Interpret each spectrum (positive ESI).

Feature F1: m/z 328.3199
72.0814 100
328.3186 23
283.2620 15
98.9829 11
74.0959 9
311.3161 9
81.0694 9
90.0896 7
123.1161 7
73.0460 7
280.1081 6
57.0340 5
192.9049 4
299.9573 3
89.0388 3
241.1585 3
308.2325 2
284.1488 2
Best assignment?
Likely formula C20H41NO2 ([M+H]+, ion C20H42NO2+).
Chance of each structure for C20H41NO2 [M+H]+: 2-(dimethylamino)ethyl hexadecanoate, CCCCCCCCCCCCCCCC(=O)OCCN(C)C (14%); 1-(dimethylamino)ethyl hexadecanoate, CCCCCCCCCCCCCCCC(=O)OC(C)N(C)C (7%); none of these (79%)
Peak assignments: m/z 57.0340 C3H5O+; m/z 72.0814 C4H10N+; m/z 74.0959 C4H12N+; m/z 81.0694 C6H9+; m/z 123.1161 C9H15+; m/z 283.2620 C18H35O2+ (loss of C2H7N); m/z 328.3186 C20H42NO2+ (precursor)

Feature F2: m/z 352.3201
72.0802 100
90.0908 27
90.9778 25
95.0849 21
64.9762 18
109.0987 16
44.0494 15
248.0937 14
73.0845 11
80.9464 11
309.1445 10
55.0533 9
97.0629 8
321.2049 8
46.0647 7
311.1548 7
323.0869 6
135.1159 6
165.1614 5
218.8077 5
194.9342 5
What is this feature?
Ion formula C22H42NO2+; adduct and structure open.
Peak assignments: m/z 44.0494 C2H6N+; m/z 46.0647 C2H8N+; m/z 55.0533 C4H7+; m/z 72.0802 C4H10N+; m/z 90.0908 C4H12NO+; m/z 95.0849 C7H11+; m/z 135.1159 C10H15+

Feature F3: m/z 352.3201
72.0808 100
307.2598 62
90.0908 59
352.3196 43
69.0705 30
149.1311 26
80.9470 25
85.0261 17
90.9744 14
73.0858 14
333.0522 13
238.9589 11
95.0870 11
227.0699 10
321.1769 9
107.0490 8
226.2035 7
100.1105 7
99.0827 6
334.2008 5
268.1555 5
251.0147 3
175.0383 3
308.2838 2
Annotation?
Ion formula C22H42NO2+; adduct and structure open.
Chance of each structure for C22H41NO2 [M+H]+: 2-(dimethylamino)ethyl (9Z,12Z)-octadeca-9,12-dienoate, CCCCCC=CCC=CCCCCCCCC(=O)OCCN(C)C (15%); N-(1-hydroxybutan-2-yl)octadeca-9,12-dienamide, CCCCCC=CCC=CCCCCCCCC(=O)NC(CC)CO (8%); none of these (77%)
Peak assignments: m/z 69.0705 C5H9+; m/z 72.0808 C4H10N+; m/z 90.0908 C4H12NO+; m/z 107.0490 C7H7O+; m/z 149.1311 C11H17+; m/z 352.3196 C22H42NO2+ (precursor)

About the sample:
Sample origin: Homo sapiens
Acquired on: 6545 Q-TOF LC/MS
Dataset: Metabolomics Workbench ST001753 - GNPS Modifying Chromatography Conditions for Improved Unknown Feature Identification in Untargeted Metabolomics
